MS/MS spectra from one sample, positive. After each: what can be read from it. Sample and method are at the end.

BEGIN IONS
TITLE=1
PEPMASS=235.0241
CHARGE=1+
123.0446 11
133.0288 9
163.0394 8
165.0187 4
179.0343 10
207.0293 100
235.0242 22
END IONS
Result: C11H7O6+; most likely C11H6O6 as [M+H]+. No structure assigned. Energy setting: 27.5.
Annotated peaks: m/z 133.0288 C8H5O2+; m/z 163.0394 C9H7O3+ loss of C2O3; m/z 179.0343 C9H7O4+ loss of C2O2; m/z 207.0293 C10H7O5+ loss of CO; m/z 235.0242 C11H7O6+ precursor

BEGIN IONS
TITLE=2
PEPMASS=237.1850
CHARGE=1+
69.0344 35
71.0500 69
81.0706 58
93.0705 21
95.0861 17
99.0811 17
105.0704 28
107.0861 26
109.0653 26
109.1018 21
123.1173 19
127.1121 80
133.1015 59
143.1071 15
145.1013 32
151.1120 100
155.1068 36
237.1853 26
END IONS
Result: Composition C15H25O2+; not identified further. Energy setting: 27.5.
Annotated peaks: m/z 69.0344 C4H5O+; m/z 71.0500 C4H7O+; m/z 81.0706 C6H9+; m/z 93.0705 C7H9+; m/z 95.0861 C7H11+; m/z 99.0811 C6H11O+; m/z 105.0704 C8H9+; m/z 107.0861 C8H11+; m/z 109.0653 C7H9O+; m/z 109.1018 C8H13+; m/z 123.1173 C9H15+; m/z 127.1121 C8H15O+; m/z 133.1015 C10H13+; m/z 143.1071 C8H15O2+ loss of C7H10; m/z 151.1120 C10H15O+ loss of C5H10O; m/z 155.1068 C9H15O2+ loss of C6H10; m/z 237.1853 C15H25O2+ precursor

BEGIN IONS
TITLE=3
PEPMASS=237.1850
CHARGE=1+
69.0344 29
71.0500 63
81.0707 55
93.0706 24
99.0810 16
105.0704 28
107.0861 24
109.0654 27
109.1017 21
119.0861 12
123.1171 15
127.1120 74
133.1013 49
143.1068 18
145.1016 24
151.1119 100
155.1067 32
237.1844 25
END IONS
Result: Composition C15H25O2+; not identified further. Energy setting: 27.5.
Annotated peaks: m/z 69.0344 C4H5O+; m/z 71.0500 C4H7O+; m/z 81.0707 C6H9+; m/z 93.0706 C7H9+; m/z 99.0810 C6H11O+; m/z 105.0704 C8H9+; m/z 107.0861 C8H11+; m/z 109.0654 C7H9O+; m/z 109.1017 C8H13+; m/z 119.0861 C9H11+; m/z 123.1171 C9H15+; m/z 127.1120 C8H15O+; m/z 133.1013 C10H13+; m/z 143.1068 C8H15O2+ loss of C7H10; m/z 151.1119 C10H15O+ loss of C5H10O; m/z 155.1067 C9H15O2+ loss of C6H10; m/z 237.1844 C15H25O2+ precursor

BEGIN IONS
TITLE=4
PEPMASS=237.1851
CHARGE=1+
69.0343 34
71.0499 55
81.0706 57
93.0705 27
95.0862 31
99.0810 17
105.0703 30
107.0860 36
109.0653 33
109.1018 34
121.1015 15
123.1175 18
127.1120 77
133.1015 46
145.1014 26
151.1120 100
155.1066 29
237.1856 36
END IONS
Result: Composition C15H25O2+; not identified further. Energy setting: 27.5.
Annotated peaks: m/z 69.0343 C4H5O+; m/z 71.0499 C4H7O+; m/z 81.0706 C6H9+; m/z 93.0705 C7H9+; m/z 95.0862 C7H11+; m/z 99.0810 C6H11O+; m/z 105.0703 C8H9+; m/z 107.0860 C8H11+; m/z 109.0653 C7H9O+; m/z 109.1018 C8H13+; m/z 121.1015 C9H13+; m/z 123.1175 C9H15+; m/z 127.1120 C8H15O+; m/z 133.1015 C10H13+; m/z 151.1120 C10H15O+ loss of C5H10O; m/z 155.1066 C9H15O2+ loss of C6H10; m/z 237.1856 C15H25O2+ precursor

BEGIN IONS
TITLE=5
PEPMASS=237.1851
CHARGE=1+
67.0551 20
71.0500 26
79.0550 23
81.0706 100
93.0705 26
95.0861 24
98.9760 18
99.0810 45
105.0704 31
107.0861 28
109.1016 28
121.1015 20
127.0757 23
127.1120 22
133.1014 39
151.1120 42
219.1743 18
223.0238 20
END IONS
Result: Composition C15H25O2+; not identified further. Energy setting: 27.5.
Annotated peaks: m/z 67.0551 C5H7+; m/z 71.0500 C4H7O+; m/z 79.0550 C6H7+; m/z 81.0706 C6H9+; m/z 93.0705 C7H9+; m/z 95.0861 C7H11+; m/z 99.0810 C6H11O+; m/z 105.0704 C8H9+; m/z 107.0861 C8H11+; m/z 109.1016 C8H13+; m/z 121.1015 C9H13+; m/z 127.0757 C7H11O2+; m/z 127.1120 C8H15O+; m/z 133.1014 C10H13+; m/z 151.1120 C10H15O+ loss of C5H10O; m/z 219.1743 C15H23O+ loss of H2O

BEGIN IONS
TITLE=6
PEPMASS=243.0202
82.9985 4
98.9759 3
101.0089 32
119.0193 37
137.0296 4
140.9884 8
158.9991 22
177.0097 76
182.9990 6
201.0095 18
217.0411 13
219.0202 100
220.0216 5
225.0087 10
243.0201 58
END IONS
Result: No annotation. Energy setting: 27.5.

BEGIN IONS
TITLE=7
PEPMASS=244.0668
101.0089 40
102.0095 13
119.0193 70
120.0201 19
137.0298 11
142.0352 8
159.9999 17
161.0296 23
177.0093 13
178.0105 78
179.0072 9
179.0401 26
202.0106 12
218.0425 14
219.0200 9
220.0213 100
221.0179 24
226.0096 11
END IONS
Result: Not annotated. Energy setting: 27.5.

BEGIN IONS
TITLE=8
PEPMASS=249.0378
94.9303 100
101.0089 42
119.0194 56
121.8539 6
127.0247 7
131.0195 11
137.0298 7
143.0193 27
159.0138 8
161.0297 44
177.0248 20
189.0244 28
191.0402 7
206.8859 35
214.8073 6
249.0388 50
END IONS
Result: No confident match or formula. Energy setting: 27.5.

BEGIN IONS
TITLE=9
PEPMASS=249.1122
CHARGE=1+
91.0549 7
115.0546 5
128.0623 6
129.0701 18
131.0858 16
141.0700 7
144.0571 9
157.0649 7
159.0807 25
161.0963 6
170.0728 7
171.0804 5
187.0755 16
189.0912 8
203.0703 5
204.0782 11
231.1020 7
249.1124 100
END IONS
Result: Composition C14H17O4+; not identified further. Energy setting: 27.5.
Annotated peaks: m/z 91.0549 C7H7+; m/z 115.0546 C9H7+; m/z 128.0623 C10H8+•; m/z 129.0701 C10H9+; m/z 131.0858 C10H11+; m/z 141.0700 C11H9+; m/z 144.0571 C10H8O+•; m/z 157.0649 C11H9O+ loss of C3H8O3; m/z 159.0807 C11H11O+ loss of C3H6O3; m/z 161.0963 C11H13O+ loss of C3H4O3; m/z 170.0728 C12H10O+•; m/z 171.0804 C12H11O+ loss of C2H6O3; m/z 187.0755 C12H11O2+ loss of C2H6O2; m/z 189.0912 C12H13O2+ loss of C2H4O2; m/z 203.0703 C12H11O3+ loss of C2H6O; m/z 204.0782 C12H12O3+•; m/z 231.1020 C14H15O3+ loss of H2O; m/z 249.1124 C14H17O4+ precursor

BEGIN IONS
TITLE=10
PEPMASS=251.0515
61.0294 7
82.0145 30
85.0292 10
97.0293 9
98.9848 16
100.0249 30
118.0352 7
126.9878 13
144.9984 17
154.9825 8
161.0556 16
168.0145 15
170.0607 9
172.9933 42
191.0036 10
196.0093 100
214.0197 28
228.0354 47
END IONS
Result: No confident match or formula. Energy setting: 27.5.

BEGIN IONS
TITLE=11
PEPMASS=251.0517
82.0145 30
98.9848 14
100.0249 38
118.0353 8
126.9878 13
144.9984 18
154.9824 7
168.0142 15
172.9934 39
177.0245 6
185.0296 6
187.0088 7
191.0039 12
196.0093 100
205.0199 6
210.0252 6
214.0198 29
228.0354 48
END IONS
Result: Unassigned. Energy setting: 27.5.

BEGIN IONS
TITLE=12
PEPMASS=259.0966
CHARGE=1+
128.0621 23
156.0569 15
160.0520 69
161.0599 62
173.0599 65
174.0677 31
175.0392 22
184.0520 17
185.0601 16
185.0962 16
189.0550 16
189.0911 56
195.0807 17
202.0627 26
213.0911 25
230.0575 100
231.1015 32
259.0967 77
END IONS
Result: Composition C15H15O4+; not identified further. Energy setting: 27.5.
Annotated peaks: m/z 128.0621 C10H8+•; m/z 156.0569 C11H8O+•; m/z 160.0520 C10H8O2+•; m/z 161.0599 C10H9O2+ loss of C5H6O2; m/z 173.0599 C11H9O2+ loss of C4H6O2; m/z 174.0677 C11H10O2+•; m/z 175.0392 C10H7O3+ loss of C5H8O; m/z 184.0520 C12H8O2+•; m/z 185.0601 C12H9O2+ loss of C3H6O2; m/z 185.0962 C13H13O+ loss of C2H2O3; m/z 189.0550 C11H9O3+ loss of C4H6O; m/z 189.0911 C12H13O2+ loss of C3H2O2; m/z 195.0807 C14H11O+ loss of CH2O2 + H2O; m/z 202.0627 C12H10O3+•; m/z 213.0911 C14H13O2+ loss of CH2O2; m/z 230.0575 C13H10O4+•; m/z 231.1015 C14H15O3+ loss of CO; m/z 259.0967 C15H15O4+ precursor

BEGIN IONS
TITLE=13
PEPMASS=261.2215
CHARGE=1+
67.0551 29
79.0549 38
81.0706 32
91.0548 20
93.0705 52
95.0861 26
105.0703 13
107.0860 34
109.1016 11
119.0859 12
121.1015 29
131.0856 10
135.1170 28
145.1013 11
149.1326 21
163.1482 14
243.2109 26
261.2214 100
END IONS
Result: Composition C18H29O+; not identified further. Energy setting: 27.5.
Annotated peaks: m/z 67.0551 C5H7+; m/z 79.0549 C6H7+; m/z 81.0706 C6H9+; m/z 91.0548 C7H7+; m/z 93.0705 C7H9+; m/z 95.0861 C7H11+; m/z 105.0703 C8H9+; m/z 107.0860 C8H11+; m/z 109.1016 C8H13+; m/z 119.0859 C9H11+; m/z 121.1015 C9H13+; m/z 131.0856 C10H11+; m/z 135.1170 C10H15+; m/z 145.1013 C11H13+; m/z 149.1326 C11H17+; m/z 163.1482 C12H19+ loss of C6H10O; m/z 243.2109 C18H27+ loss of H2O; m/z 261.2214 C18H29O+ precursor

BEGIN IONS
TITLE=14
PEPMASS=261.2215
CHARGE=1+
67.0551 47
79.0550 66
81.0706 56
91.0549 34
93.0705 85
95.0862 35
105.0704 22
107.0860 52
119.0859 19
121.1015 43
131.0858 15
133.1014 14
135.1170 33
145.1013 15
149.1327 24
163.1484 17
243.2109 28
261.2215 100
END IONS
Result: Composition C18H29O+; not identified further. Energy setting: 27.5.
Annotated peaks: m/z 67.0551 C5H7+; m/z 79.0550 C6H7+; m/z 81.0706 C6H9+; m/z 91.0549 C7H7+; m/z 93.0705 C7H9+; m/z 95.0862 C7H11+; m/z 105.0704 C8H9+; m/z 107.0860 C8H11+; m/z 119.0859 C9H11+; m/z 121.1015 C9H13+; m/z 131.0858 C10H11+; m/z 133.1014 C10H13+; m/z 135.1170 C10H15+; m/z 145.1013 C11H13+; m/z 149.1327 C11H17+; m/z 163.1484 C12H19+ loss of C6H10O; m/z 243.2109 C18H27+ loss of H2O; m/z 261.2215 C18H29O+ precursor

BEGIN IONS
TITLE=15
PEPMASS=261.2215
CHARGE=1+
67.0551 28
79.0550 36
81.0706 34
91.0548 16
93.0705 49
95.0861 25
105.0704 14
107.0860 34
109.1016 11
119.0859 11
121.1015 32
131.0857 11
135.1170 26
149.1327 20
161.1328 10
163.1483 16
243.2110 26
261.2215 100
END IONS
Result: Composition C18H29O+; not identified further. Energy setting: 27.5.
Annotated peaks: m/z 67.0551 C5H7+; m/z 79.0550 C6H7+; m/z 81.0706 C6H9+; m/z 91.0548 C7H7+; m/z 93.0705 C7H9+; m/z 95.0861 C7H11+; m/z 105.0704 C8H9+; m/z 107.0860 C8H11+; m/z 109.1016 C8H13+; m/z 119.0859 C9H11+; m/z 121.1015 C9H13+; m/z 131.0857 C10H11+; m/z 135.1170 C10H15+; m/z 149.1327 C11H17+; m/z 161.1328 C12H17+; m/z 163.1483 C12H19+ loss of C6H10O; m/z 243.2110 C18H27+ loss of H2O; m/z 261.2215 C18H29O+ precursor

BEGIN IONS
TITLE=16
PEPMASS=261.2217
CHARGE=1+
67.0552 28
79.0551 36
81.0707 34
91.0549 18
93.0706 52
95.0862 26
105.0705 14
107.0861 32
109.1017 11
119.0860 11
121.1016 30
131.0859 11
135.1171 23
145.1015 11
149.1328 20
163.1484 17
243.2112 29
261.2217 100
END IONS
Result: Composition C18H29O+; not identified further. Energy setting: 27.5.
Annotated peaks: m/z 67.0552 C5H7+; m/z 79.0551 C6H7+; m/z 81.0707 C6H9+; m/z 91.0549 C7H7+; m/z 93.0706 C7H9+; m/z 95.0862 C7H11+; m/z 105.0705 C8H9+; m/z 107.0861 C8H11+; m/z 109.1017 C8H13+; m/z 119.0860 C9H11+; m/z 121.1016 C9H13+; m/z 131.0859 C10H11+; m/z 135.1171 C10H15+; m/z 145.1015 C11H13+; m/z 149.1328 C11H17+; m/z 163.1484 C12H19+ loss of C6H10O; m/z 243.2112 C18H27+ loss of H2O; m/z 261.2217 C18H29O+ precursor

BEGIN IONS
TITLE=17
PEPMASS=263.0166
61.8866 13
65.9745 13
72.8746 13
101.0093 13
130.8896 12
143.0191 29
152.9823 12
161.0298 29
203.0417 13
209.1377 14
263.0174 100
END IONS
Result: Not annotated. Energy setting: 27.5.

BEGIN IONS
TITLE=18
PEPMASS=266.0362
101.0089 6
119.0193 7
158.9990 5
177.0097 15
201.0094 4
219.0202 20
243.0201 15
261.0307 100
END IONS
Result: Unassigned. Energy setting: 27.5.

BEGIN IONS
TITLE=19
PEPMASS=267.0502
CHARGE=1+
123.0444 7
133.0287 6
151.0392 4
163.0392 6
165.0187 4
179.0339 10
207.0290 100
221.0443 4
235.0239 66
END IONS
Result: C12H11O7+; most likely C12H10O7 as [M+H]+. No structure assigned. Energy setting: 27.5.
Annotated peaks: m/z 123.0444 C7H7O2+; m/z 133.0287 C8H5O2+; m/z 151.0392 C8H7O3+; m/z 163.0392 C9H7O3+; m/z 179.0339 C9H7O4+ loss of C3H4O3; m/z 207.0290 C10H7O5+ loss of C2H4O2; m/z 235.0239 C11H7O6+ loss of CH4O

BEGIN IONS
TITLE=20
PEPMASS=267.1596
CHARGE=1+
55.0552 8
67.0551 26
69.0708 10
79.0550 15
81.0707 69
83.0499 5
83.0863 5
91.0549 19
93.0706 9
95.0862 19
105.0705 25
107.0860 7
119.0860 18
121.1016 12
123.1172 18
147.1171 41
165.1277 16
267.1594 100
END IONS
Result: Composition C15H23O4+; not identified further. Energy setting: 27.5.
Annotated peaks: m/z 55.0552 C4H7+; m/z 67.0551 C5H7+; m/z 69.0708 C5H9+; m/z 79.0550 C6H7+; m/z 81.0707 C6H9+; m/z 83.0499 C5H7O+; m/z 83.0863 C6H11+; m/z 91.0549 C7H7+; m/z 93.0706 C7H9+; m/z 95.0862 C7H11+; m/z 105.0705 C8H9+; m/z 107.0860 C8H11+; m/z 119.0860 C9H11+; m/z 121.1016 C9H13+; m/z 123.1172 C9H15+; m/z 147.1171 C11H15+; m/z 165.1277 C11H17O+; m/z 267.1594 C15H23O4+ precursor
